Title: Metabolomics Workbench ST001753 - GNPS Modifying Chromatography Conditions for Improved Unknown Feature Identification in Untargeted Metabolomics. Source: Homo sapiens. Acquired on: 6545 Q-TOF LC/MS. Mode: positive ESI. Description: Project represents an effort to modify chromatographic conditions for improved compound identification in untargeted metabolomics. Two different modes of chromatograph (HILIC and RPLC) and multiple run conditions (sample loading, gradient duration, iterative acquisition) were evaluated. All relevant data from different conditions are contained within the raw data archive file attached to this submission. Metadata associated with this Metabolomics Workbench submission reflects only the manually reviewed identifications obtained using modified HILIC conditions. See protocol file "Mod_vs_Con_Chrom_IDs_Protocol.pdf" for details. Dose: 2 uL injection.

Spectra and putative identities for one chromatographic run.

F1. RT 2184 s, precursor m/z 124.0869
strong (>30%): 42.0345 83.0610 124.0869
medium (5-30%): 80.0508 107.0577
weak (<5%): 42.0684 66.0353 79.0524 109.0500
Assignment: Composition C6H10N3+; not identified further.
Peaks:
  42.0345 = C2H4N+ loss of C4H6N2
  83.0610 = C4H7N2+ loss of C2H3N
  124.0869 = C6H10N3+ (precursor)

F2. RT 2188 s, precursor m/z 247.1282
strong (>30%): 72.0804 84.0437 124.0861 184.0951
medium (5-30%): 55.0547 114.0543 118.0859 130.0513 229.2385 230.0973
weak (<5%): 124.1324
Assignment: Likely formula C10H18N2O5 ([M+H]+, ion C10H19N2O5+). Class: Carboxylic acids and derivatives.
Peaks:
  55.0547 = C4H7+
  72.0804 = C4H10N+
  84.0437 = C4H6NO+
  114.0543 = C5H8NO2+
  118.0859 = C5H12NO2+
Structure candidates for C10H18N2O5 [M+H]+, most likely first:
  gamma-glutamylvaline, CC(C)C(NC(=O)CCC(N)C(=O)O)C(=O)O: 0.46
  2-amino-5-[[(1S)-1-carboxybutyl]amino]-5-oxopentanoic acid, CCCC(NC(=O)CCC(N)C(=O)O)C(=O)O: 0.08
  H-glu-val-oh, CC(C)C(NC(=O)C(N)CCC(=O)O)C(=O)O: 0.04
  something else: 0.42

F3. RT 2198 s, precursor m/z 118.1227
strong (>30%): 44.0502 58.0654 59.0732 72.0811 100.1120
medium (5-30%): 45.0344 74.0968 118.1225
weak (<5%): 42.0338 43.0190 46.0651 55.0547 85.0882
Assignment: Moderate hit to N,N-Diethylethanolamine, CCN(CC)CCO; C6H15NO as [M+H]+. The formula is firmer than the structure.
Peaks:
  44.0502 = C2H6N+ loss of C4H10O
  46.0651 = C2H8N+ loss of C4H8O
  58.0654 = C3H8N+ loss of C3H8O
  72.0811 = C4H10N+ loss of C2H6O
  74.0968 = C4H12N+ loss of C2H4O
  100.1120 = C6H14N+ loss of H2O
  118.1225 = C6H16NO+ (precursor)

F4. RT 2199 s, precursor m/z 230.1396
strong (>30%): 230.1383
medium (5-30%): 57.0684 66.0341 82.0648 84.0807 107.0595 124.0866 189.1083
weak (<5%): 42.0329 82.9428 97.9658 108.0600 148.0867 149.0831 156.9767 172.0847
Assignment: Composition C12H16N5+; not identified further.
Peaks:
  42.0329 = C2H4N+
  66.0341 = C4H4N+
  82.0648 = C5H8N+
  84.0807 = C5H10N+
  107.0595 = C6H7N2+
  124.0866 = C6H10N3+
  148.0867 = C8H10N3+ loss of C4H6N2
  230.1383 = C12H16N5+ (precursor)

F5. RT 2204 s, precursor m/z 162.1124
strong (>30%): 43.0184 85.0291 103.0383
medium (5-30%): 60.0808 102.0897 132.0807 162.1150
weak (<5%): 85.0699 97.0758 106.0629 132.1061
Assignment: Composition C7H16NO3+; not identified further.
Peaks:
  43.0184 = C2H3O+
  60.0808 = C3H10N+
  85.0291 = C4H5O2+ loss of C3H11NO
  103.0383 = C4H7O3+ loss of C3H9N

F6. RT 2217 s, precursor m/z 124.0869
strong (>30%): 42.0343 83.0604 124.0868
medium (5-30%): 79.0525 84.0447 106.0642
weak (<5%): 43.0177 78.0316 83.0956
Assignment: Composition C6H10N3+; not identified further.
Peaks:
  42.0343 = C2H4N+ loss of C4H6N2
  83.0604 = C4H7N2+ loss of C2H3N
  124.0868 = C6H10N3+ (precursor)

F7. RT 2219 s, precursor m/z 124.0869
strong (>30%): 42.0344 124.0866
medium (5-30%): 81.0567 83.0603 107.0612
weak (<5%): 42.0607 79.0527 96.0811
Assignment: Composition C6H10N3+; not identified further.
Peaks:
  42.0344 = C2H4N+ loss of C4H6N2
  83.0603 = C4H7N2+ loss of C2H3N
  124.0866 = C6H10N3+ (precursor)

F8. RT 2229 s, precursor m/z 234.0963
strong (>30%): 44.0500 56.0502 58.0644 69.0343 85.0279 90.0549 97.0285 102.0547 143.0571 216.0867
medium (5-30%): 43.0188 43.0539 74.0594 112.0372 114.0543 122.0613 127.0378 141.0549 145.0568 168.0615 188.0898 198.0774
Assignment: Composition C9H16NO6+; not identified further. Class: Carboxylic acids and derivatives.
Peaks:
  43.0539 = C3H7+
  44.0500 = C2H6N+
  56.0502 = C3H6N+
  58.0644 = C3H8N+
  69.0343 = C4H5O+
  74.0594 = C3H8NO+
  85.0279 = C4H5O2+
  90.0549 = C3H8NO2+
  97.0285 = C5H5O2+
  102.0547 = C4H8NO2+
  114.0543 = C5H8NO2+
  127.0378 = C6H7O3+
  141.0549 = C7H9O3+ loss of C2H7NO3
  216.0867 = C9H14NO5+ loss of H2O

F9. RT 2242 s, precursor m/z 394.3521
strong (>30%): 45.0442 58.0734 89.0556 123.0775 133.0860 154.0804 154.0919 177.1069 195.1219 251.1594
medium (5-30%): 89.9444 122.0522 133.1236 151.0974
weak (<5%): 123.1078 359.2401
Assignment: Not annotated.

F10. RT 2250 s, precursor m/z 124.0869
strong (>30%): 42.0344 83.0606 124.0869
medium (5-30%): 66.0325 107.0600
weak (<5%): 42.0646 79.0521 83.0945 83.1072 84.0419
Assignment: Composition C6H10N3+; not identified further.
Peaks:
  42.0344 = C2H4N+ loss of C4H6N2
  83.0606 = C4H7N2+ loss of C2H3N
  107.0600 = C6H7N2+ loss of NH3
  124.0869 = C6H10N3+ (precursor)

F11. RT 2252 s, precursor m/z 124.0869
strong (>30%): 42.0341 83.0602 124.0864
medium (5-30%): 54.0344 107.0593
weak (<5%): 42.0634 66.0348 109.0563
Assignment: Composition C6H10N3+; not identified further.
Peaks:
  42.0341 = C2H4N+ loss of C4H6N2
  54.0344 = C3H4N+ loss of C3H6N2
  83.0602 = C4H7N2+ loss of C2H3N
  107.0593 = C6H7N2+ loss of NH3
  124.0864 = C6H10N3+ (precursor)

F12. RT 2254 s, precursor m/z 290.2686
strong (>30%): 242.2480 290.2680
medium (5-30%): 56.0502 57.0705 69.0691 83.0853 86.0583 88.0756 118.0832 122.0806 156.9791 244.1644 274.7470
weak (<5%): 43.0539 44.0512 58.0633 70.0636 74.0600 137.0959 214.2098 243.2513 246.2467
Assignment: Composition C16H36NO3+; not identified further.
Peaks:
  43.0539 = C3H7+
  56.0502 = C3H6N+
  57.0705 = C4H9+
  69.0691 = C5H9+
  74.0600 = C3H8NO+
  83.0853 = C6H11+
  88.0756 = C4H10NO+
  122.0806 = C4H12NO3+
  242.2480 = C15H32NO+ loss of CH4O2
  290.2680 = C16H36NO3+ (precursor)
Structure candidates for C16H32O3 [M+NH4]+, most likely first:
  16-hydroxypalmitic acid, O=C(O)CCCCCCCCCCCCCCCO: 0.10
  3-Hydroxyhexadecanoic acid, CCCCCCCCCCCCCC(O)CC(=O)O: 0.04
  something else: 0.86

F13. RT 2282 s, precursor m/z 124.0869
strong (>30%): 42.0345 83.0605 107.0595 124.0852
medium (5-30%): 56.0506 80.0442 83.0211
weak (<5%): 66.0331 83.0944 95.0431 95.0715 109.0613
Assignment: Composition C6H10N3+; not identified further.
Peaks:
  42.0345 = C2H4N+ loss of C4H6N2
  83.0605 = C4H7N2+ loss of C2H3N
  107.0595 = C6H7N2+ loss of NH3
  124.0852 = C6H10N3+ (precursor)

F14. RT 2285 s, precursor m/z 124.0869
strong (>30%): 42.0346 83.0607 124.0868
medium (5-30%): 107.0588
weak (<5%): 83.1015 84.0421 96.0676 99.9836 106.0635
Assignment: Composition C6H10N3+; not identified further.
Peaks:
  42.0346 = C2H4N+ loss of C4H6N2
  83.0607 = C4H7N2+ loss of C2H3N
  124.0868 = C6H10N3+ (precursor)

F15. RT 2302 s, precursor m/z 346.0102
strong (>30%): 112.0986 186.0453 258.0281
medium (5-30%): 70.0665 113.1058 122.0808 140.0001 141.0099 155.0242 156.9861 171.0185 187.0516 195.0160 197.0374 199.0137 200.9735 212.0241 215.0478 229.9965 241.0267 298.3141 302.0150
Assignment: Not annotated.

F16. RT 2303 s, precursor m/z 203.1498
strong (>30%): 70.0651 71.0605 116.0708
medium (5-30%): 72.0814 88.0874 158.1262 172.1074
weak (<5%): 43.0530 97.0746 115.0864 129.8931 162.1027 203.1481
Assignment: Putatively Symmetric dimethylarginine (C8H18N4O2, [M+H]+): CN=C(NC)NCCCC(N)C(=O)O The spectrum does not separate it from N,N-dimethylarginine (CN(C)C(=N)NCCCC(N)C(=O)O).
Peaks:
  70.0651 = C4H8N+
  71.0605 = C3H7N2+
  72.0814 = C4H10N+
  88.0874 = C3H10N3+
  115.0864 = C5H11N2O+ loss of C3H8N2O
  116.0708 = C5H10NO2+ loss of C3H9N3
  172.1074 = C7H14N3O2+ loss of CH5N
  203.1481 = C8H19N4O2+ (precursor)

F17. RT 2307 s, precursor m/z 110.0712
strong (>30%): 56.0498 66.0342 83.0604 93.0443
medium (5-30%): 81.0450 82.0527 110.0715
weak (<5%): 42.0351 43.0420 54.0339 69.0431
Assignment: Composition C5H8N3+; not identified further. May be an in-source fragment.
Peaks:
  56.0498 = C3H6N+ loss of C2H2N2
  66.0342 = C4H4N+ loss of CH4N2
  81.0450 = C4H5N2+ loss of CH3N
  83.0604 = C4H7N2+ loss of HCN
  93.0443 = C5H5N2+ loss of NH3
  110.0715 = C5H8N3+ (precursor)

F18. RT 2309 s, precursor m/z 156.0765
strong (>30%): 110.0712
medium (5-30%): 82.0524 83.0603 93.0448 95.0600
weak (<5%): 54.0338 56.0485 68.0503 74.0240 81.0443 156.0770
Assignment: [M+H]+, C6H9N3O2, NC(Cc1c[nH]cn1)C(=O)O, histidine [level 2].
Peaks:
  56.0485 = C3H6N+
  68.0503 = C4H6N+ loss of C2H4N2O2
  81.0443 = C4H5N2+ (piece *Cc1c[nH]cn1)
  83.0603 = C4H7N2+ (piece *Cc1c[nH]cn1)
  93.0448 = C5H5N2+ loss of CH5NO2
  95.0600 = C5H7N2+ loss of CH3NO2
  110.0712 = C5H8N3+ histidine immonium
  156.0770 = C6H10N3O2+ (precursor)

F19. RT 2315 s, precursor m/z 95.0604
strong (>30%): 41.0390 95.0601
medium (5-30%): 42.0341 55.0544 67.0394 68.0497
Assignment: Level 3: C5H6N2 | [M+H]+ | 3-Pyridinamine or isomer | Nc1cccnc1.
Peaks:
  41.0390 = C3H5+ loss of C2H2N2
  42.0341 = C2H4N+ loss of C3H3N
  55.0544 = C4H7+ loss of CN2
  68.0497 = C4H6N+ loss of HCN
  95.0601 = C5H7N2+ (precursor)

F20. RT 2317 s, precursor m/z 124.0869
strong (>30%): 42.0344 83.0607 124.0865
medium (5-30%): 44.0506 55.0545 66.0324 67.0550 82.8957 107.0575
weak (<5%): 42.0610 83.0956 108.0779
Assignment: Composition C6H10N3+; not identified further.
Peaks:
  42.0344 = C2H4N+ loss of C4H6N2
  55.0545 = C4H7+ loss of C2H3N3
  67.0550 = C5H7+ loss of CH3N3
  83.0607 = C4H7N2+ loss of C2H3N
  124.0865 = C6H10N3+ (precursor)
